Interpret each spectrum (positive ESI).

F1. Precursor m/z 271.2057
strong (>30%): 253.1951 [C19H25+ loss of H2O] 271.2056 [precursor] 157.1012 [C12H13+] 121.1012 159.1168 [C12H15+]
medium (5-30%): 147.1167 [C11H15+] 133.1011 [C10H13+] 145.1011 [C11H13+] 175.1116 [C12H15O+ loss of C7H12] 109.1012 [C8H13+] 107.0855 [C8H11+] 95.0855 [C7H11+] 171.1168 [C13H15+] 131.0854 [C10H11+] 93.0699 [C7H9+] 197.1324 [C15H17+ loss of C4H10O] 211.1481 [C16H19+ loss of C3H8O] 81.0700 [C6H9+] 143.0855 [C11H11+] 119.0855 [C9H11+] 183.1170 [C14H15+ loss of C5H12O] 105.0699 [C8H9+] 173.1323 [C13H17+ loss of C6H10O] 185.1324 [C14H17+ loss of C5H10O] 67.0546 [C5H7+] 135.1168 225.1638 [C17H21+ loss of C2H6O]
weak (<5%): 149.0959 [C10H13O+] 151.1118 [C10H15O+]
Call: Composition C19H27O+; not identified further. Likely class: Steroids and steroid derivatives. Elutes at 6.5 min.

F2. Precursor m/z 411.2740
strong (>30%): 95.0855 [C7H11+] 141.0909 [C8H13O2+] 123.0804 [C8H11O+]
medium (5-30%): 81.0700 [C6H9+] 109.1012 [C8H13+] 67.0546 [C5H7+] 83.0857 [C6H11+] 69.0702 [C5H9+] 121.1011 97.1013 [C7H13+] 99.0803 [C6H11O+]
weak (<5%): 113.0961 [C7H13O+] 93.0698 [C7H9+] 107.0856 [C8H11+]
Call: Best ion formula, uncertain: C23H39O6+. Elutes at 6.6 min.

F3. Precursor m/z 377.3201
strong (>30%): 377.3185 [precursor]
medium (5-30%): 95.0855 [C7H11+] 81.0701 [C6H9+] 109.1012 [C8H13+] 185.1324 [C14H17+] 123.1168 [C9H15+] 157.1014 [C12H13+] 133.1011 [C10H13+] 159.1169 [C12H15+] 67.0546 [C5H7+] 147.1167 [C11H15+] 135.1168 121.1011 83.0857 [C6H11+] 69.0702 [C5H9+] 97.1013 [C7H13+] 149.1323 [C11H17+] 107.0856 [C8H11+] 93.0700 [C7H9+] 145.1012 [C11H13+] 161.1324 [C12H17+] 173.1324 [C13H17+] 137.1324 [C10H17+] 213.1636 [C16H21+] 211.1478 [C16H19+] 197.1325 [C15H17+] 199.1478 [C15H19+] 105.0699 [C8H9+]
weak (<5%): 119.0856 [C9H11+] 105.0334 187.1475 [C14H19+] 131.0854 [C10H11+] 163.1479 [C12H19+] 253.1952 [C19H25+] 175.1483 [C13H19+] 201.1641 [C15H21+]
Call: Composition C28H41+; not identified further. This ion alone may not settle the call. Elutes at 6.6 min.

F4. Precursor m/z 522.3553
strong (>30%): 184.0733 [C5H15NO4P+] 104.1070 [C5H14NO+]
medium (5-30%): 86.0965 [C5H12N+] 124.9997 [C2H6O4P+]
Call: [M+H]+ of LPC 18:1, C26H52NO7P (rule-based lipid annotation). Elutes at 6.7 min.

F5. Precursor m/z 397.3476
strong (>30%): 95.0855 [C7H11+] 397.3483 [precursor] 379.3359 [C28H43+ loss of H2O] 119.0855 [C9H11+] 109.1012 [C8H13+] 133.1012 [C10H13+] 121.1012 81.0700 [C6H9+] 135.1167 107.0855 [C8H11+] 159.1168 [C12H15+] 147.1169 [C11H15+] 161.1326 [C12H17+] 123.1169 [C9H15+] 189.1640 [C14H21+] 69.0702 [C5H9+] 163.1481 [C12H19+] 145.1011 [C11H13+] 149.1326 [C11H17+] 191.1793 [C14H23+] 93.0699 [C7H9+]
medium (5-30%): 175.1483 [C13H19+] 67.0546 [C5H7+] 83.0857 [C6H11+] 177.1637 [C13H21+] 105.0699 [C8H9+] 97.1012 [C7H13+] 173.1326 [C13H17+] 187.1484 [C14H19+] 157.1013 [C12H13+] 201.1634 [C15H21+] 309.2570 [C23H33+ loss of C5H12O] 199.1480 [C15H19+] 213.1635 [C16H21+] 337.2895 [C25H37+ loss of C3H8O] 361.3094
Call: Composition C28H45O+; not identified further. Likely class: Steroids and steroid derivatives. Elutes at 6.6 min.

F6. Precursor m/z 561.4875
strong (>30%): 561.4875 [precursor] 95.0856 [C7H11+] 81.0700 [C6H9+] 67.0546 [C5H7+] 109.1012 [C8H13+]
medium (5-30%): 83.0856 [C6H11+] 121.1012 123.1168 [C9H15+] 69.0702 [C5H9+] 107.0855 [C8H11+] 97.1012 [C7H13+] 57.0704 [C4H9+] 173.1327 [C13H17+] 137.1322 [C10H17+] 119.0852 [C9H11+] 135.1166 93.0698 [C7H9+] 543.4755 [C36H63O3+ loss of H2O] 55.0547 [C4H7+] 105.0698 [C8H9+] 321.2782 [C21H37O2+] 419.3922 71.0858 [C5H11+] 307.2632 [C20H35O2+] 165.1637 [C12H21+] 133.1009 [C10H13+] 177.1272 [C12H17O+] 149.1319 [C11H17+] 405.3721 [C27H49O2+] 91.0540 [C7H7+] 146.9818 147.1167 [C11H15+] 163.1476 [C12H19+] 79.0543 [C6H7+] 525.4657 [C36H61O2+ loss of 2 H2O] 97.0646 [C6H9O+]
Call: Composition C36H65O4+; not identified further. Elutes at 6.7 min.

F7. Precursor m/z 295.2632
strong (>30%): 95.0855 [C7H11+] 81.0700 [C6H9+] 109.1012 [C8H13+] 69.0702 [C5H9+] 83.0857 [C6H11+] 67.0546 [C5H7+] 97.1012 [C7H13+] 121.1011 277.2163 133.1011 [C10H13+] 123.1168 [C9H15+] 259.2421 [C19H31+ loss of 2 H2O] 93.0699 [C7H9+] 107.0856 [C8H11+] 135.1167 57.0704 [C4H9+]
medium (5-30%): 119.0855 [C9H11+] 147.1167 [C11H15+] 149.1324 [C11H17+] 55.0547 [C4H7+] 111.1169 [C8H15+] 71.0858 [C5H11+] 161.1324 [C12H17+] 137.0962 [C9H13O+] 277.2522 [C19H33O+ loss of H2O] 151.1118 [C10H15O+] 105.0699 [C8H9+] 137.1325 [C10H17+] 175.1483 163.1482 [C12H19+] 235.2430 [C17H31+ loss of C2H4O2] 79.0544 [C6H7+] 91.0541 [C7H7+] 125.0960 [C8H13O+] 97.0649 [C6H9O+] 165.1276 [C11H17O+]
Call: Composition C19H35O2+; not identified further. Likely class: Fatty Acyls. Elutes at 6.7 min.

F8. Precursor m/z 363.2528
strong (>30%): 363.2518 [precursor] 95.0855 [C7H11+] 81.0700 [C6H9+]
medium (5-30%): 85.0649 [C5H9O+] 345.2426 [C22H33O3+ loss of H2O] 109.1011 [C8H13+] 67.0546 [C5H7+] 135.0804 [C9H11O+] 263.2003 [C17H27O2+] 305.2111 [C19H29O3+ loss of C3H6O] 121.1011 97.1012 [C7H13+] 327.2318 [C22H31O2+ loss of 2 H2O] 107.0855 [C8H11+] 83.0856 [C6H11+] 69.0702 [C5H9+] 193.1221 [C12H17O2+] 109.0648 [C7H9O+] 123.1167 [C9H15+] 55.0547 [C4H7+] 135.1167 147.1166 [C11H15+] 93.0699 [C7H9+] 119.0855 [C9H11+] 133.1011 [C10H13+] 175.1117 [C12H15O+] 149.0961 [C10H13O+] 57.0703 [C4H9+] 105.0698 [C8H9+]
weak (<5%): 145.1011 [C11H13+] 83.0493 [C5H7O+] 189.1271 [C13H17O+] 149.1323 [C11H17+] 79.0544 [C6H7+] 345.3092 111.0804 [C7H11O+]
Call: Composition C22H35O4+; not identified further. Elutes at 6.7 min.

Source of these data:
Source given for the study: environmental samples
MS platform: Q Exactive
Method: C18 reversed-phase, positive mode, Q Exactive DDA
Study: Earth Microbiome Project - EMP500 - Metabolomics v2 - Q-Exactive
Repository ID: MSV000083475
